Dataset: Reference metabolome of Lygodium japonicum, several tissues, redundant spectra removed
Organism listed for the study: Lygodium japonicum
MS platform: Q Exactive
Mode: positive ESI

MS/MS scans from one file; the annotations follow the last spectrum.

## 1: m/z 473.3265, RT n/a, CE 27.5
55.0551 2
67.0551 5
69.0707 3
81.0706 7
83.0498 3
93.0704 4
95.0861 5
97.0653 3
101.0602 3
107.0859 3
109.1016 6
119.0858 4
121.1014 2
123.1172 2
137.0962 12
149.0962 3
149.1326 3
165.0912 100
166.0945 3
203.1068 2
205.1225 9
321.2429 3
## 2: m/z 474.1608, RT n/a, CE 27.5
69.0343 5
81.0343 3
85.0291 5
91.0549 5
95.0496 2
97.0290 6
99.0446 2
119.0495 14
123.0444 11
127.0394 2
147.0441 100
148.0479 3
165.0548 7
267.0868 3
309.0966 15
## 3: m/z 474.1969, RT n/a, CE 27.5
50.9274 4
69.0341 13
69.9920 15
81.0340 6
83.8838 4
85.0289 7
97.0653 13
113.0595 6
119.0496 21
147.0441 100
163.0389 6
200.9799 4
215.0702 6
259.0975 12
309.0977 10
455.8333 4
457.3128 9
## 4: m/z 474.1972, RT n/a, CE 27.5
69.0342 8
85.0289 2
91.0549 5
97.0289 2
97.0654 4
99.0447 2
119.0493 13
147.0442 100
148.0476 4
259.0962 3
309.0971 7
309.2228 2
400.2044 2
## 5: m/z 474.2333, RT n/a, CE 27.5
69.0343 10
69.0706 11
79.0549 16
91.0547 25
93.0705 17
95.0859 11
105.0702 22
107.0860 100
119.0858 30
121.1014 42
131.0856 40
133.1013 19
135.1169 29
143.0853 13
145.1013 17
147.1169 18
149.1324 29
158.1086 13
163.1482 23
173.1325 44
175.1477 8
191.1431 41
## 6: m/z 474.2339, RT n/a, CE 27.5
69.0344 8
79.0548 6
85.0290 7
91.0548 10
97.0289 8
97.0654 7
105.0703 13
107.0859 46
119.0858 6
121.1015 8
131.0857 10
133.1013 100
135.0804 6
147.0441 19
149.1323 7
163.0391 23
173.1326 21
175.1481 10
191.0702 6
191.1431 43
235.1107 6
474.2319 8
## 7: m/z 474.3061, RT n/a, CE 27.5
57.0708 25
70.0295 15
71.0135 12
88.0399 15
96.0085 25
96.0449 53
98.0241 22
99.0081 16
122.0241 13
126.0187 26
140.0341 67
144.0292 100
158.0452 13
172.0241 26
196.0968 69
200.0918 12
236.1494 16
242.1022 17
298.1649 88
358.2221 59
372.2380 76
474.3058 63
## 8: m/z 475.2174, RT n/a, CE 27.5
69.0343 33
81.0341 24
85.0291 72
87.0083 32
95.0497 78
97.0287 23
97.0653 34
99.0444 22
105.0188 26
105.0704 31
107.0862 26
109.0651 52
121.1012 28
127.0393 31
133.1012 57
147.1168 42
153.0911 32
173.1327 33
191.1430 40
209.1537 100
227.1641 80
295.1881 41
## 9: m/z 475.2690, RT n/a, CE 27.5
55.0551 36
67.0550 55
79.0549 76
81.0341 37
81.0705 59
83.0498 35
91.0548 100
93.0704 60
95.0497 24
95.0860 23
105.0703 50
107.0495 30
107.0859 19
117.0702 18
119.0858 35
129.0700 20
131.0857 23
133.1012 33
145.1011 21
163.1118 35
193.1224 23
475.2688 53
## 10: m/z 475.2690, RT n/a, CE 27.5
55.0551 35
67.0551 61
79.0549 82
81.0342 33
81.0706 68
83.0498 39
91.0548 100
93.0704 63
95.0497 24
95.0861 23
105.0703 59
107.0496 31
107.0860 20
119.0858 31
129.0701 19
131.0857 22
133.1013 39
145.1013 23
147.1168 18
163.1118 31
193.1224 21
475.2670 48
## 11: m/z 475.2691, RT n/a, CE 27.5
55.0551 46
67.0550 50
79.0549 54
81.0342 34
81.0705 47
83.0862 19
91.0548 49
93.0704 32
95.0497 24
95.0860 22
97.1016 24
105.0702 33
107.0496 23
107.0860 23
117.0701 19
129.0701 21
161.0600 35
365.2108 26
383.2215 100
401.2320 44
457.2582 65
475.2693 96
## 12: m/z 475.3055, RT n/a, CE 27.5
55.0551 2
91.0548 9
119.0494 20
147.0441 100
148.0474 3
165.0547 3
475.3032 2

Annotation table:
1 (473.3265): Ion formula C29H45O5+; adduct and structure open. (p = 0.99).
Fragment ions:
- 67.0551 = C5H7+
- 81.0706 = C6H9+
- 95.0861 = C7H11+
- 109.1016 = C8H13+
- 137.0962 = C9H13O+
- 165.0912 = C10H13O2+
- 205.1225 = C13H17O2+
2 (474.1608): Best ion formula, uncertain: C20H28NO12+. (p = 0.88).
Fragment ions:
- 69.0343 = C4H5O+
- 85.0291 = C4H5O2+
- 91.0549 = C7H7+
- 97.0290 = C5H5O2+
- 119.0495 = C8H7O+
- 123.0444 = C7H7O2+
- 147.0441 = C9H7O2+
- 165.0548 = C9H9O3+
- 309.0966 = C15H17O7+
3 (474.1969): C21H32NO11+; most likely C21H28O11 as [M+NH4]+. No structure assigned. Likely class: Cinnamic acids and derivatives.
Fragment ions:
- 69.0341 = C4H5O+
- 81.0340 = C5H5O+
- 85.0289 = C4H5O2+
- 97.0653 = C6H9O+
- 113.0595 = C6H9O2+
- 119.0496 = C8H7O+
- 147.0441 = C9H7O2+
- 163.0389 = C9H7O3+
- 215.0702 = C13H11O3+
- 259.0975 = C15H15O4+
- 309.0977 = C15H17O7+
4 (474.1972): C21H32NO11+; most likely C21H28O11 as [M+NH4]+. No structure assigned. Likely class: Cinnamic acids and derivatives.
Fragment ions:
- 69.0342 = C4H5O+
- 91.0549 = C7H7+
- 97.0654 = C6H9O+
- 119.0493 = C8H7O+
- 147.0442 = C9H7O2+
- 309.0971 = C15H17O7+
5 (474.2333): Best ion formula, uncertain: C22H36NO10+. (p = 0.68).
Fragment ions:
- 69.0343 = C4H5O+
- 69.0706 = C5H9+
- 79.0549 = C6H7+
- 91.0547 = C7H7+
- 93.0705 = C7H9+
- 95.0859 = C7H11+
- 105.0702 = C8H9+
- 107.0860 = C8H11+
- 119.0858 = C9H11+
- 121.1014 = C9H13+
- 131.0856 = C10H11+
- 133.1013 = C10H13+
- 135.1169 = C10H15+
- 143.0853 = C11H11+
- 145.1013 = C11H13+
- 147.1169 = C11H15+
- 149.1324 = C11H17+
- 158.1086 = C12H14+•
- 163.1482 = C12H19+
- 173.1325 = C13H17+
- 175.1477 = C13H19+
- 191.1431 = C13H19O+
6 (474.2339): C22H36NO10+; most likely C22H32O10 as [M+NH4]+. No structure assigned. (p = 0.91).
Fragment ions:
- 69.0344 = C4H5O+
- 79.0548 = C6H7+
- 85.0290 = C4H5O2+
- 91.0548 = C7H7+
- 97.0289 = C5H5O2+
- 97.0654 = C6H9O+
- 105.0703 = C8H9+
- 107.0859 = C8H11+
- 119.0858 = C9H11+
- 121.1015 = C9H13+
- 131.0857 = C10H11+
- 133.1013 = C10H13+
- 135.0804 = C9H11O+
- 147.0441 = C9H7O2+
- 149.1323 = C11H17+
- 163.0391 = C9H7O3+
- 173.1326 = C13H17+
- 175.1481 = C13H19+
- 191.0702 = C11H11O3+
- 191.1431 = C13H19O+
- 474.2319 = C22H36NO10+ (precursor)
7 (474.3061): C24H44NO8+; most likely C24H43NO8 as [M+H]+. No structure assigned. Likely class: Carboxylic acids and derivatives.
Fragment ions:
- 57.0708 = C4H9+
- 70.0295 = C3H4NO+
- 71.0135 = C3H3O2+
- 88.0399 = C3H6NO2+
- 96.0085 = C4H2NO2+
- 96.0449 = C5H6NO+
- 98.0241 = C4H4NO2+
- 99.0081 = C4H3O3+
- 122.0241 = C6H4NO2+
- 126.0187 = C5H4NO3+
- 140.0341 = C6H6NO3+
- 144.0292 = C5H6NO4+
- 158.0452 = C6H8NO4+
- 172.0241 = C6H6NO5+
- 196.0968 = C10H14NO3+
- 200.0918 = C9H14NO4+
- 236.1494 = C10H22NO5+
- 242.1022 = C11H16NO5+
- 298.1649 = C15H24NO5+
- 358.2221 = C18H32NO6+
- 372.2380 = C19H34NO6+
- 474.3058 = C24H44NO8+ (precursor)
Chance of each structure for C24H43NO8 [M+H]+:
- CCCCOC(=O)CC(NC(CC(=O)OCCCC)C(=O)OCCCC)C(=O)OCCCC (in silico) 0.16
- other 0.84
8 (475.2174): C22H35O11+; most likely C22H34O11 as [M+H]+. No structure assigned. (p = 0.87).
Fragment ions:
- 69.0343 = C4H5O+
- 81.0341 = C5H5O+
- 85.0291 = C4H5O2+
- 87.0083 = C3H3O3+
- 95.0497 = C6H7O+
- 97.0287 = C5H5O2+
- 97.0653 = C6H9O+
- 99.0444 = C5H7O2+
- 105.0188 = C3H5O4+
- 105.0704 = C8H9+
- 107.0862 = C8H11+
- 109.0651 = C7H9O+
- 121.1012 = C9H13+
- 127.0393 = C6H7O3+
- 133.1012 = C10H13+
- 147.1168 = C11H15+
- 153.0911 = C9H13O2+
- 173.1327 = C13H17+
- 191.1430 = C13H19O+
- 209.1537 = C13H21O2+
- 227.1641 = C13H23O3+
9 (475.2690): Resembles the [M+H]+ spectrum of 3-Deoxy-3Beta-Hydroxyangolensic Acid Methyl Ester (C=C1C2CCC3(C)C(c4ccoc4)OC(=O)CC13OC1CC(O)C(C)(C)C(CC(=O)OC)C12C, m/z 473.2534); the precursor differs by +H2. That gives C27H38O7 ([M+H]+). Treat the relationship as a lead only.
Fragment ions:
- 55.0551 = C4H7+
- 67.0550 = C5H7+
- 79.0549 = C6H7+
- 81.0341 = C5H5O+
- 81.0705 = C6H9+
- 83.0498 = C5H7O+
- 91.0548 = C7H7+
- 93.0704 = C7H9+
- 95.0497 = C6H7O+
- 95.0860 = C7H11+
- 105.0703 = C8H9+
- 107.0859 = C8H11+
- 117.0702 = C9H9+
- 119.0858 = C9H11+
- 129.0700 = C10H9+
- 131.0857 = C10H11+
- 133.1012 = C10H13+
- 145.1011 = C11H13+
- 163.1118 = C11H15O+
- 475.2688 = C27H39O7+ (precursor)
10 (475.2690): Ion formula C27H39O7+; adduct and structure open.
Fragment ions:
- 55.0551 = C4H7+
- 67.0551 = C5H7+
- 79.0549 = C6H7+
- 81.0342 = C5H5O+
- 81.0706 = C6H9+
- 83.0498 = C5H7O+
- 91.0548 = C7H7+
- 93.0704 = C7H9+
- 95.0497 = C6H7O+
- 95.0861 = C7H11+
- 105.0703 = C8H9+
- 107.0496 = C7H7O+
- 107.0860 = C8H11+
- 119.0858 = C9H11+
- 129.0701 = C10H9+
- 131.0857 = C10H11+
- 133.1013 = C10H13+
- 145.1013 = C11H13+
- 147.1168 = C11H15+
- 163.1118 = C11H15O+
- 193.1224 = C12H17O2+
- 475.2670 = C27H39O7+ (precursor)
11 (475.2691): Ion formula C27H39O7+; adduct and structure open.
Fragment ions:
- 55.0551 = C4H7+
- 67.0550 = C5H7+
- 79.0549 = C6H7+
- 81.0342 = C5H5O+
- 81.0705 = C6H9+
- 83.0862 = C6H11+
- 91.0548 = C7H7+
- 93.0704 = C7H9+
- 95.0497 = C6H7O+
- 95.0860 = C7H11+
- 97.1016 = C7H13+
- 105.0702 = C8H9+
- 107.0496 = C7H7O+
- 107.0860 = C8H11+
- 117.0701 = C9H9+
- 129.0701 = C10H9+
- 161.0600 = C10H9O2+
- 365.2108 = C24H29O3+
- 383.2215 = C24H31O4+
- 401.2320 = C24H33O5+
- 457.2582 = C27H37O6+
- 475.2693 = C27H39O7+ (precursor)
12 (475.3055): Ion formula C28H43O6+; adduct and structure open. Likely class: Cinnamic acids and derivatives. (p = 1.00).
Fragment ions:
- 91.0548 = C7H7+
- 119.0494 = C8H7O+
- 147.0441 = C9H7O2+
- 475.3032 = C28H43O6+ (precursor)
